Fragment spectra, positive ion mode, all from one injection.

{"title": "F1", "parent_mz": 333.1763, "charge_state": "1+", "mz": [219.1340, 203.0666, 202.0826, 197.1288, 175.0715, 174.0875, 157.0608, 132.1021, 115.0503, 103.1230, 90.0550, 87.0553, 86.0965, 60.0448], "rel": [21, 27, 32, 22, 22, 37, 58, 44, 28, 26, 22, 29, 100, 29], "ann": ["C9H19N2O4+", "C7H11N2O5+", "C7H12N3O4+", "C10H17N2O2+", "C6H11N2O4+", "C6H12N3O3+", "C6H9N2O3+", "C6H14NO2+", "C4H7N2O2+", "C5H15N2+", "C3H8NO2+", "C3H7N2O+", "C5H12N+", "C2H6NO+"]}
ID: Likely formula C13H24N4O6 ([M+H]+, ion C13H25N4O6+). tR 0.6 min.
Candidates for C13H24N4O6 [M+H]+, with the chance of each: Asn-Ser-Leu, CC(C)CC(NC(=O)C(CO)NC(=O)C(N)CC(N)=O)C(=O)O (21%) | none of these (79%)

{"title": "F2", "parent_mz": 306.1656, "charge_state": "1+", "mz": [288.1552, 219.1339, 201.1234, 175.0715, 173.1286, 147.0766, 132.1021, 129.0660, 102.0550, 86.0965, 84.0445, 76.0395, 70.0655, 60.0448], "rel": [14, 35, 12, 96, 27, 100, 66, 48, 41, 84, 14, 11, 14, 61], "ann": ["C12H22N3O5+ (loss of H2O)", "C9H19N2O4+ (loss of C3H5NO2)", "C9H17N2O3+", "C6H11N2O4+", "C8H17N2O2+", "C5H11N2O3+", "C6H14NO2+", "C5H9N2O2+", "C4H8NO2+", "C5H12N+", "C4H6NO+", "C2H6NO2+", "C4H8N+", "C2H6NO+"]}
ID: Likely formula C12H23N3O6 ([M+H]+, ion C12H24N3O6+). tR 0.7 min.
Candidates for C12H23N3O6 [M+H]+, with the chance of each: Ser-Ser-Leu, CC(C)CC(NC(=O)C(CO)NC(=O)C(N)CO)C(=O)O (49%) | Ser-Ser-Ile, CCC(C)C(NC(=O)C(CO)NC(=O)C(N)CO)C(=O)O (10%) | none of these (41%)

{"title": "F3", "parent_mz": 283.1263, "charge_state": "1+", "mz": [283.1262, 243.1336, 197.1285, 170.0423, 154.0841, 152.0565, 152.0318, 137.0792, 136.0761, 132.1020, 110.0713, 86.0964, 84.0444, 72.0810], "rel": [100, 3, 4, 27, 8, 3, 18, 5, 7, 4, 4, 5, 3, 5], "ann": ["C11H20N2NaO5+ (precursor)", "C11H19N2O4+ (loss of HNaO)", "C10H17N2O2+ (loss of CH3NaO3)", "C5H9NNaO4+", "C6H13NNaO2+", "", "C5H7NNaO3+", "", "C8H10NO+", "C6H14NO2+", "", "C5H12N+", "C4H6NO+", "C4H10N+"]}
ID: Likely formula C11H20N2O5 ([M+Na]+, ion C11H20N2NaO5+). tR 0.7 min.

{"title": "F4", "parent_mz": 391.1819, "charge_state": "1+", "mz": [260.0875, 247.1289, 201.1237, 188.1033, 167.0341, 150.0267, 149.0234, 145.0609, 132.1022, 117.0659, 86.0964, 71.0857, 60.0448, 57.0703], "rel": [26, 13, 8, 5, 9, 8, 100, 26, 12, 12, 25, 14, 19, 11], "ann": ["C9H14N3O6+", "C10H19N2O5+", "C9H17N2O3+", "C7H14N3O3+", "C8H7O4+", "", "C8H5O3+", "C5H9N2O3+", "C6H14NO2+", "C4H9N2O2+", "C5H12N+", "C5H11+", "C2H6NO+", "C4H9+"]}
ID: Likely formula C15H26N4O8 ([M+H]+, ion C15H27N4O8+). Class: Polypeptides. tR 0.7 min.
Candidates for C15H26N4O8 [M+H]+, with the chance of each: CC(C)CC(NC(=O)C(CC(=O)O)NC(=O)CNC(=O)C(N)CO)C(=O)O (in silico) (8%) | CCC(C)C(NC(=O)C(CC(=O)O)NC(=O)CNC(=O)C(N)CO)C(=O)O (in silico) (5%) | none of these (87%)

{"title": "F5", "parent_mz": 251.1364, "charge_state": "1+", "mz": [251.1364, 203.1028, 191.0849, 165.0775, 164.0739, 154.0838, 152.0705, 147.0476, 143.0816, 139.0560, 138.0528, 104.0528, 60.0448, 56.0499], "rel": [100, 5, 7, 4, 48, 31, 9, 19, 22, 3, 78, 21, 22, 5], "ann": ["C11H20N2NaO3+ (precursor)", "", "", "", "", "C6H13NNaO2+ (loss of C5H7NO)", "C8H10NO2+ (loss of C3H10NNaO)", "", "C6H11N2O2+", "", "C5H9NNaO2+", "", "C2H6NO+", "C3H6N+"]}
ID: Likely formula C11H20N2O3 ([M+Na]+, ion C11H20N2NaO3+). Class: Carboxylic acids and derivatives. tR 0.7 min.

{"title": "F6", "parent_mz": 434.2243, "charge_state": "1+", "mz": [247.1112, 243.1339, 242.1497, 242.0478, 216.0979, 182.0270, 132.1021, 129.0661, 105.0659, 101.0710, 86.0965, 84.0445, 70.0654, 60.0448], "rel": [10, 21, 38, 19, 14, 25, 14, 22, 17, 100, 30, 28, 18, 25], "ann": ["", "C11H19N2O4+", "C11H20N3O3+", "", "C8H14N3O4+", "", "C6H14NO2+", "C5H9N2O2+", "C3H9N2O2+", "C4H9N2O+", "C5H12N+", "C4H6NO+", "C4H8N+", "C2H6NO+"]}
ID: Likely formula C17H31N5O8 ([M+H]+, ion C17H32N5O8+). tR 0.8 min.

{"title": "F7", "parent_mz": 363.1870, "charge_state": "1+", "mz": [345.1766, 214.0824, 189.1236, 175.0715, 157.0608, 147.0765, 145.0609, 143.1181, 132.1021, 129.0660, 102.0550, 86.0965, 70.0654, 60.0448], "rel": [16, 31, 100, 47, 29, 60, 13, 60, 63, 32, 26, 54, 15, 28], "ann": ["C14H25N4O6+ (loss of H2O)", "C8H12N3O4+", "C8H17N2O3+", "C6H11N2O4+", "C6H9N2O3+", "C5H11N2O3+", "C5H9N2O3+", "C7H15N2O+", "C6H14NO2+", "C5H9N2O2+", "C4H8NO2+", "C5H12N+", "C4H8N+", "C2H6NO+"]}
ID: Likely formula C14H26N4O7 ([M+H]+, ion C14H27N4O7+). tR 0.8 min.
Candidates for C14H26N4O7 [M+H]+, with the chance of each: CC(C)CC(NC(=O)CNC(=O)C(CO)NC(=O)C(N)CO)C(=O)O (in silico) (15%) | none of these (85%)

{"title": "F8", "parent_mz": 504.2295, "charge_state": "1+", "mz": [302.1708, 284.1604, 272.0876, 216.1426, 215.1390, 185.0923, 185.0559, 157.0971, 70.0654, 60.0448], "rel": [7, 7, 4, 11, 100, 7, 7, 7, 55, 9], "ann": ["C13H24N3O5+", "C13H22N3O4+", "C10H14N3O6+", "", "C10H19N2O3+", "C8H13N2O3+", "C7H9N2O4+", "C7H13N2O2+", "C4H8N+", "C2H6NO+"]}
ID: Likely formula C20H33N5O10 ([M+H]+, ion C20H34N5O10+). tR 0.8 min.
Candidates for C20H33N5O10 [M+H]+, with the chance of each: CC(C)C(NC(=O)C1CCCN1C(=O)C(CO)NC(=O)C(CC(=O)O)NC(=O)C(N)CO)C(=O)O (in silico) (19%) | none of these (81%)

{"title": "F9", "parent_mz": 361.1979, "charge_state": "1+", "mz": [361.1980, 344.1716, 189.1236, 188.0707, 175.1191, 158.0925, 157.1085, 143.1181, 132.1021, 116.0707, 112.0870, 86.0964, 70.0654, 60.0560], "rel": [100, 19, 18, 9, 55, 8, 11, 10, 10, 10, 18, 22, 68, 20], "ann": ["C17H25N6O3+ (precursor)", "C17H22N5O3+ (loss of NH3)", "C8H17N2O3+", "C11H10NO2+", "C6H15N4O2+", "C6H12N3O2+", "C6H13N4O+", "C7H15N2O+", "C6H14NO2+", "C5H10NO2+", "C5H10N3+", "C5H12N+", "C4H8N+", ""]}
ID: Likely formula C17H24N6O3 ([M+H]+, ion C17H25N6O3+). tR 0.8 min.
Candidates for C17H24N6O3 [M+H]+, with the chance of each: N=C(N)NCCCC(N)C(=O)NC(Cc1c[nH]c2ccccc12)C(=O)O (19%) | none of these (81%)

{"title": "F10", "parent_mz": 477.2188, "charge_state": "1+", "mz": [358.1608, 246.0804, 245.0767, 233.1494, 218.0855, 217.0818, 215.1390, 199.0716, 181.0609, 120.0657, 102.0549, 87.0998, 86.0965, 84.0445], "rel": [5, 7, 86, 24, 5, 56, 15, 11, 20, 8, 11, 6, 100, 7], "ann": ["C15H24N3O7+", "", "C9H13N2O6+", "C10H21N2O4+", "", "C8H13N2O5+", "C10H19N2O3+", "C8H11N2O4+", "C8H9N2O3+", "C4H10NO3+", "C4H8NO2+", "", "C5H12N+", "C4H6NO+"]}
ID: Likely formula C19H32N4O10 ([M+H]+, ion C19H33N4O10+). tR 0.8 min.

{"title": "F11", "parent_mz": 197.1288, "charge_state": "1+", "mz": [197.1287, 179.0903, 174.9849, 158.0029, 155.9740, 153.0740, 152.0707, 126.9554, 121.0285, 110.0601, 106.9921, 73.0287, 70.0655], "rel": [5, 6, 5, 7, 4, 10, 100, 4, 12, 12, 6, 4, 6], "ann": ["C10H17N2O2+ (precursor)", "", "", "", "", "", "C8H10NO2+ (loss of C2H7N)", "", "", "C6H8NO+ (loss of C4H9NO)", "", "C3H5O2+", "C4H8N+"]}
ID: Ion formula C10H17N2O2+; adduct and structure open. tR 0.8 min.
Candidates for C10H13NO2 [M+NH4]+, with the chance of each: phenacetin, CCOc1ccc(NC(C)=O)cc1 (48%) | 3,4-Methylenedioxyamphetamine (MDA), CC(N)Cc1ccc2c(c1)OCO2 (4%) | none of these (48%)

{"title": "F12", "parent_mz": 387.2713, "charge_state": "1+", "mz": [387.2711, 370.2439, 360.1443, 342.1339, 330.1339, 288.2030, 271.1769, 225.1707, 183.1495, 157.1081, 112.0870, 86.0964, 70.0654, 60.0560], "rel": [100, 8, 10, 11, 16, 23, 10, 25, 11, 10, 14, 43, 51, 13], "ann": ["C17H35N6O4+ (precursor)", "", "", "", "", "C12H26N5O3+ (loss of C5H9NO)", "C12H23N4O3+", "C11H21N4O+", "C10H19N2O+", "C6H13N4O+", "C5H10N3+", "C5H12N+", "C4H8N+", ""]}
ID: Likely formula C17H34N6O4 ([M+H]+, ion C17H35N6O4+). tR 0.8 min.

{"title": "F13", "parent_mz": 491.2458, "charge_state": "1+", "mz": [276.1549, 250.0824, 216.0979, 199.0716, 198.0875, 189.1237, 171.0767, 170.0924, 145.0609, 132.1022, 101.0710, 86.0964, 84.0444, 60.0448], "rel": [25, 22, 29, 20, 27, 53, 35, 26, 24, 45, 24, 100, 24, 35], "ann": ["C11H22N3O5+", "C11H12N3O4+", "C8H14N3O4+", "C8H11N2O4+", "C8H12N3O3+", "C8H17N2O3+", "C7H11N2O3+", "C7H12N3O2+", "C5H9N2O3+", "C6H14NO2+", "C4H9N2O+", "C5H12N+", "C4H6NO+", "C2H6NO+"]}
ID: Likely formula C19H34N6O9 ([M+H]+, ion C19H35N6O9+). Class: Polypeptides. tR 0.8 min.
Candidates for C19H34N6O9 [M+H]+, with the chance of each: CC(C)CC(NC(=O)CNC(=O)C(CO)NC(=O)C(CO)NC(=O)C(N)CCC(N)=O)C(=O)O (in silico) (13%) | none of these (87%)

{"title": "F14", "parent_mz": 298.1372, "charge_state": "1+", "mz": [298.1371, 269.1302, 268.1264, 211.1441, 211.1054, 187.1078, 183.1495, 146.1178, 133.0862, 116.0706, 89.0596, 86.0964, 72.0810, 70.0654], "rel": [100, 2, 11, 2, 9, 13, 2, 1, 1, 1, 1, 4, 4, 9], "ann": ["C11H21N3NaO5+ (precursor)", "", "C10H19N3NaO4+ (loss of CH2O)", "C11H19N2O2+ (loss of H2NNaO3)", "C8H16N2NaO3+ (loss of C3H5NO2)", "C8H15N2O3+", "C10H19N2O+", "C7H16NO2+", "C6H13O3+", "C5H10NO2+", "C4H9O2+", "C5H12N+", "C4H10N+", "C4H8N+"]}
ID: Likely formula C11H21N3O5 ([M+Na]+, ion C11H21N3NaO5+). tR 0.8 min.

{"title": "F15", "parent_mz": 396.1850, "charge_state": "1+", "mz": [396.1851, 379.1584, 284.0856, 282.1418, 265.0905, 248.0638, 238.0994, 237.0956, 179.0428, 155.0428, 154.0589, 110.0712, 109.0373, 70.0653], "rel": [100, 7, 3, 1, 7, 5, 2, 22, 2, 2, 2, 2, 2, 1], "ann": ["C15H27N5NaO6+ (precursor)", "C15H24N4NaO6+ (loss of NH3)", "C9H15N3NaO6+", "", "C9H14N4NaO4+", "C9H11N3NaO4+", "", "C8H14N4NaO3+", "C6H8N2NaO3+", "C4H8N2NaO3+", "C4H9N3NaO2+", "C5H8N3+", "C3H6N2NaO+", "C4H8N+"]}
ID: Likely formula C15H27N5O6 ([M+Na]+, ion C15H27N5NaO6+). tR 0.9 min.

{"title": "F16", "parent_mz": 262.0379, "charge_state": "1+", "mz": [262.0377, 183.0847, 182.0814, 167.0578, 140.0707, 132.0116, 109.0479, 108.0444, 86.0964], "rel": [15, 12, 100, 5, 12, 5, 6, 62, 5], "ann": ["C9H12NO6S+ (precursor)", "", "C9H12NO3+ (loss of SO3)", "", "C7H10NO2+", "C4H6NO2S+", "", "C6H6NO+", ""]}
ID: Likely formula C9H11NO6S ([M+H]+, ion C9H12NO6S+). tR 0.9 min.
Candidates for C9H11NO6S [M+H]+, with the chance of each: (4-acetamido-2-methoxyphenyl) hydrogen sulfate, COc1cc(NC(C)=O)ccc1OS(=O)(=O)O (44%) | COc1ccc(NC(C)=O)cc1OS(=O)(=O)O (in silico) (8%) | none of these (48%)

{"title": "F17", "parent_mz": 361.2082, "charge_state": "1+", "mz": [343.1973, 214.1181, 212.1031, 186.1238, 185.0923, 184.1082, 169.0968, 163.0841, 141.1024, 140.0709, 132.1021, 127.0865, 86.0965, 72.0810], "rel": [40, 20, 27, 83, 23, 33, 15, 22, 15, 29, 93, 15, 100, 58], "ann": ["C15H27N4O5+ (loss of H2O)", "C9H16N3O3+", "C9H14N3O3+", "C8H16N3O2+", "C8H13N2O3+", "C8H14N3O2+", "C8H13N2O2+", "", "C7H13N2O+", "C7H10NO2+", "C6H14NO2+", "C6H11N2O+", "C5H12N+", "C4H10N+"]}
ID: Likely formula C15H28N4O6 ([M+H]+, ion C15H29N4O6+). tR 0.9 min.

{"title": "F18", "parent_mz": 342.1634, "charge_state": "1+", "mz": [342.1635, 325.1560, 324.1528, 313.1562, 312.1528, 294.1424, 255.1315, 142.0475, 86.0965, 70.0654], "rel": [100, 1, 8, 2, 18, 4, 4, 1, 2, 3], "ann": ["C13H25N3NaO6+ (precursor)", "", "C13H23N3NaO5+ (loss of H2O)", "", "C12H23N3NaO5+ (loss of CH2O)", "C12H21N3NaO4+ (loss of CH4O2)", "C10H20N2NaO4+ (loss of C3H5NO2)", "C4H9NNaO3+", "C5H12N+", "C4H8N+"]}
ID: Likely formula C13H25N3O6 ([M+Na]+, ion C13H25N3NaO6+). tR 1.0 min.

{"title": "F19", "parent_mz": 474.2741, "charge_state": "1+", "mz": [248.1146, 247.1110, 129.1024, 84.0808, 70.0654], "rel": [9, 100, 41, 10, 65], "ann": ["", "", "C6H13N2O+", "C5H10N+", "C4H8N+"]}
ID: Likely formula C21H39N5O5S ([M+H]+, ion C21H40N5O5S+). tR 1.0 min.
Candidates for C21H39N5O5S [M+H]+, with the chance of each: CSCCC(NC(=O)C1CCCN1C(=O)C(NC(=O)C(N)CCCCN)C(C)C)C(=O)O (in silico) (18%) | none of these (82%)

{"title": "F20", "parent_mz": 274.1759, "charge_state": "1+", "mz": [203.1392, 157.1336, 144.0849, 143.0817, 133.1055, 132.1022, 116.0899, 115.0867, 86.0965, 83.0605, 72.0810], "rel": [20, 5, 5, 57, 4, 45, 6, 100, 42, 5, 4], "ann": ["C9H19N2O3+ (loss of C3H5NO)", "C8H17N2O+", "", "C6H11N2O2+", "", "C6H14NO2+", "", "C5H11N2O+", "", "", ""]}
ID: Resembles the [M+H]+ spectrum of Ala-Ala-Ala (CC(N)C(=O)NC(C)C(=O)NC(C)C(=O)O, m/z 232.1292); the precursor differs by +C3H6. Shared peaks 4, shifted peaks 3. So [M+H]+ of C12H23N3O4. The scaffold is a hypothesis. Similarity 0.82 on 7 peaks. tR 1.0 min.

{"title": "F21", "parent_mz": 324.1552, "charge_state": "1+", "mz": [306.1447, 283.0378, 249.1233, 221.1284, 205.0973, 187.0715, 178.1057, 177.1024, 121.0842, 120.0809, 120.0657, 74.0602], "rel": [14, 4, 11, 14, 9, 4, 11, 86, 10, 100, 15, 8], "ann": ["C15H20N3O4+ (loss of H2O)", "", "C13H17N2O3+ (loss of C2H5NO2)", "C12H17N2O2+", "C11H13N2O2+", "C7H11N2O4+", "", "C10H13N2O+", "", "C8H10N+", "C4H10NO3+", "C3H8NO+"]}
ID: Ion formula C15H22N3O5+; adduct and structure open. tR 1.0 min.

{"title": "F22", "parent_mz": 432.2084, "charge_state": "1+", "mz": [301.1140, 256.0926, 230.0770, 213.0507, 212.0666, 203.1391, 195.0403, 188.0708, 186.0875, 185.0558, 158.0924, 132.1021, 88.0393, 86.0964], "rel": [25, 17, 100, 18, 23, 22, 14, 19, 17, 28, 19, 22, 39, 26], "ann": ["C11H17N4O6+", "C10H14N3O5+", "C8H12N3O5+", "C8H9N2O5+", "C8H10N3O4+", "C9H19N2O3+", "C8H7N2O4+", "C11H10NO2+", "C7H12N3O3+", "C7H9N2O4+", "C6H12N3O2+", "C6H14NO2+", "C3H6NO2+", "C5H12N+"]}
ID: Likely formula C17H29N5O8 ([M+H]+, ion C17H30N5O8+). tR 1.0 min.
Candidates for C17H29N5O8 [M+H]+, with the chance of each: CC(C)CC(NC(=O)C(C)NC(=O)C(CC(N)=O)NC(=O)C(N)CC(=O)O)C(=O)O (in silico) (5%) | CCC(C)C(NC(=O)C(C)NC(=O)C(CC(N)=O)NC(=O)C(N)CC(=O)O)C(=O)O (in silico) (5%) | none of these (90%)

{"title": "F23", "parent_mz": 416.2136, "charge_state": "1+", "mz": [302.1708, 299.1349, 242.1497, 229.1180, 185.0924, 175.0900, 157.0971, 154.0860, 131.0818, 102.0371, 101.0710, 86.0964, 72.0810, 70.0654], "rel": [25, 8, 8, 9, 14, 7, 15, 11, 6, 6, 17, 7, 14, 100], "ann": ["C13H24N3O5+", "C12H19N4O5+", "C11H20N3O3+", "C10H17N2O4+", "C8H13N2O3+", "", "C7H13N2O2+", "C8H12NO2+", "C5H11N2O2+", "", "C4H9N2O+", "C5H12N+", "C4H10N+", "C4H8N+"]}
ID: Likely formula C17H29N5O7 ([M+H]+, ion C17H30N5O7+). tR 1.0 min.

{"title": "F24", "parent_mz": 494.2966, "charge_state": "1+", "mz": [494.2968, 253.1181, 249.1596, 247.1440, 242.1861, 224.1756, 197.1651, 136.0759, 132.1020, 130.1058, 129.1024, 101.1073, 86.0964, 84.0808], "rel": [10, 12, 6, 5, 9, 6, 7, 30, 7, 6, 100, 7, 9, 73], "ann": ["C24H40N5O6+ (precursor)", "C12H17N2O4+", "C14H21N2O2+", "C14H19N2O2+", "C12H24N3O2+", "C12H22N3O+", "C11H21N2O+", "C8H10NO+", "C6H14NO2+", "", "C6H13N2O+", "C5H13N2+", "C5H12N+", "C5H10N+"]}
ID: Likely formula C24H39N5O6 ([M+H]+, ion C24H40N5O6+). Class: Polypeptides. tR 1.1 min.

{"title": "F25", "parent_mz": 159.0916, "charge_state": "1+", "mz": [159.0916, 142.0652, 135.9456, 133.0842, 132.0809, 131.9744, 130.0653, 128.9509, 118.0652, 114.0914, 113.9638, 72.9373, 72.0810, 55.9348], "rel": [100, 10, 7, 6, 72, 8, 17, 15, 21, 5, 32, 6, 8, 10], "ann": ["C10H11N2+ (precursor)", "C10H8N+ (loss of NH3)", "", "", "C9H10N+ (loss of HCN)", "", "C9H8N+ (loss of CH3N)", "", "C8H8N+ (loss of C2H3N)", "", "", "", "", ""]}
ID: Ion formula C10H11N2+; adduct and structure open. tR 1.1 min.

{"title": "F26", "parent_mz": 431.2496, "charge_state": "1+", "mz": [431.2495, 330.2022, 312.1915, 233.1494, 230.0770, 228.0826, 227.0790, 211.1442, 199.1080, 183.1494, 171.1128, 86.0965, 74.0602, 70.0654], "rel": [17, 10, 21, 10, 10, 11, 100, 14, 29, 29, 49, 89, 11, 70], "ann": ["C19H35N4O7+ (precursor)", "C15H28N3O5+", "C15H26N3O4+", "C10H21N2O4+", "C8H12N3O5+", "", "C10H13NO5+•", "C11H19N2O2+", "C9H15N2O3+", "C10H19N2O+", "C8H15N2O2+", "C5H12N+", "C3H8NO+", "C4H8N+"]}
ID: Likely formula C19H34N4O7 ([M+H]+, ion C19H35N4O7+). tR 1.1 min.
Candidates for C19H34N4O7 [M+H]+, with the chance of each: CC(C)CC(NC(=O)C1CCCN1C(=O)C(N)C(C)O)C(=O)NC(C(=O)O)C(C)O (in silico) (10%) | CCC(C)C(NC(=O)C1CCCN1C(=O)C(N)C(C)O)C(=O)NC(C(=O)O)C(C)O (in silico) (7%) | none of these (83%)

{"title": "F27", "parent_mz": 387.2232, "charge_state": "1+", "mz": [387.2234, 312.1910, 286.1763, 211.1442, 203.1024, 199.1078, 189.1236, 183.1494, 171.1128, 157.1335, 86.0965, 74.0603, 72.0811, 70.0654], "rel": [16, 12, 22, 16, 24, 23, 15, 22, 43, 8, 84, 8, 14, 100], "ann": ["C17H31N4O6+ (precursor)", "C15H26N3O4+ (loss of C2H5NO2)", "C13H24N3O4+", "C11H19N2O2+", "C8H15N2O4+", "C9H15N2O3+", "C8H17N2O3+", "C10H19N2O+", "C8H15N2O2+", "C8H17N2O+", "C5H12N+", "C3H8NO+", "C4H10N+", "C4H8N+"]}
ID: Likely formula C17H30N4O6 ([M+H]+, ion C17H31N4O6+). tR 1.1 min.

{"title": "F28", "parent_mz": 459.2083, "charge_state": "1+", "mz": [342.1292, 229.1182, 227.1025, 213.0871, 199.1080, 196.0607, 195.0769, 185.0923, 183.1130, 118.0863, 102.0550, 84.0444, 72.0810, 70.0654], "rel": [32, 32, 15, 48, 12, 12, 14, 78, 21, 11, 46, 17, 12, 100], "ann": ["C14H20N3O7+", "C10H17N2O4+", "C10H15N2O4+", "C9H13N2O4+", "C9H15N2O3+", "C9H10NO4+", "C9H11N2O3+", "C8H13N2O3+", "C9H15N2O2+", "C5H12NO2+", "C4H8NO2+", "C4H6NO+", "C4H10N+", "C4H8N+"]}
ID: Likely formula C19H30N4O9 ([M+H]+, ion C19H31N4O9+). tR 1.1 min.
Candidates for C19H30N4O9 [M+H]+, with the chance of each: CC(C)C(NC(=O)C(CCC(=O)O)NC(=O)C1CCCN1C(=O)C(N)CC(=O)O)C(=O)O (in silico) (15%) | none of these (85%)

{"title": "F29", "parent_mz": 362.1920, "charge_state": "1+", "mz": [233.1495, 213.0871, 203.1033, 187.1079, 185.0924, 170.0925, 150.0586, 140.0709, 132.1021, 86.0965, 84.0445, 74.0603, 72.0810, 56.0499], "rel": [13, 20, 13, 48, 29, 29, 13, 51, 100, 90, 14, 19, 18, 13], "ann": ["C10H21N2O4+", "C9H13N2O4+", "C8H15N2O4+", "C8H15N2O3+", "C8H13N2O3+", "C7H12N3O2+", "", "C7H10NO2+", "C6H14NO2+", "C5H12N+", "C4H6NO+", "C3H8NO+", "C4H10N+", "C3H6N+"]}
ID: Likely formula C15H27N3O7 ([M+H]+, ion C15H28N3O7+). tR 1.1 min.

{"title": "F30", "parent_mz": 510.2925, "charge_state": "1+", "mz": [454.7595, 397.2096, 332.6977, 301.1586, 300.1552, 211.1443, 203.1032, 183.1491, 126.0549, 110.0713, 98.0600, 91.8907, 86.0964, 70.0654], "rel": [7, 9, 7, 12, 58, 16, 28, 26, 10, 9, 9, 11, 23, 100], "ann": ["", "", "", "", "C13H22N3O5+", "C11H19N2O2+", "C8H15N2O4+", "C10H19N2O+", "C6H8NO2+", "C5H8N3+", "C5H8NO+", "", "C5H12N+", "C4H8N+"]}
ID: Likely formula C24H39N5O7 ([M+H]+, ion C24H40N5O7+). tR 1.2 min.

{"title": "F31", "parent_mz": 589.2827, "charge_state": "1+", "mz": [389.1655, 303.1376, 302.1344, 224.1026, 205.0817, 201.1235, 185.0923, 173.1286, 157.0971, 155.0815, 127.0867, 91.8922, 71.0687, 70.0654], "rel": [12, 12, 81, 5, 9, 7, 7, 26, 14, 21, 9, 5, 6, 100], "ann": ["", "", "C12H20N3O6+", "C10H14N3O3+", "C7H13N2O5+", "C9H17N2O3+", "C8H13N2O3+", "C8H17N2O2+", "C7H13N2O2+", "C7H11N2O2+", "C6H11N2O+", "", "", "C4H8N+"]}
ID: Likely formula C24H40N6O11 ([M+H]+, ion C24H41N6O11+). tR 1.2 min.

{"title": "F32", "parent_mz": 283.1280, "charge_state": "1+", "mz": [283.1272, 265.1163, 223.1075, 197.1007, 196.0971, 180.0735, 179.0704, 178.0866, 154.0839, 152.0319, 137.0600, 136.0759, 89.0599, 60.0448], "rel": [39, 11, 38, 9, 100, 7, 61, 5, 15, 19, 15, 62, 5, 27], "ann": ["C13H19N2O5+ (precursor)", "", "C11H15N2O3+ (loss of C2H4O2)", "", "C10H14NO3+ (loss of C3H5NO2)", "", "C10H11O3+", "C10H12NO2+", "", "", "C8H9O2+", "C8H10NO+", "", "C2H6NO+"]}
ID: Level 3: related to the [M+H]+ ion of Ser-Tyr, NC(CO)C(=O)NC(Cc1ccc(O)cc1)C(=O)O, with +CH2 (+14.0157 Da). 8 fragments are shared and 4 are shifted. Likely C13H18N2O5, observed as [M+H]+. Suggests one more CH2 (methylated form or homolog). The formula is firmer than the structure. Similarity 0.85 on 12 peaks. tR 1.2 min.

{"title": "F33", "parent_mz": 472.2399, "charge_state": "1+", "mz": [337.1504, 246.1446, 229.1182, 228.1341, 209.0922, 199.1080, 191.0818, 183.1130, 181.0972, 118.0863, 101.0709, 84.0444, 72.0810, 70.0654], "rel": [56, 31, 61, 72, 41, 11, 20, 51, 51, 18, 59, 45, 16, 100], "ann": ["C15H21N4O5+", "C10H20N3O4+", "C10H17N2O4+", "C10H18N3O3+", "C10H13N2O3+", "C9H15N2O3+", "C10H11N2O2+", "C9H15N2O2+", "C9H13N2O2+", "C5H12NO2+", "C4H9N2O+", "C4H6NO+", "C4H10N+", "C4H8N+"]}
ID: Likely formula C20H33N5O8 ([M+H]+, ion C20H34N5O8+). tR 1.2 min.
Candidates for C20H33N5O8 [M+H]+, with the chance of each: CC(C)C(NC(=O)C(CCC(N)=O)NC(=O)C1CCCN1C(=O)C(N)CCC(=O)O)C(=O)O (in silico) (17%) | none of these (83%)

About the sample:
Organism: Homo sapiens
Mass spectrometer: Q Exactive
Study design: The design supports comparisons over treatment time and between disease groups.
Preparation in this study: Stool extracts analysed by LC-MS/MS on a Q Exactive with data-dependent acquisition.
Clinical group: Crohn's disease
Time: week 0
Material: feces
Study: Untargeted Metabolomics Samples UCSD
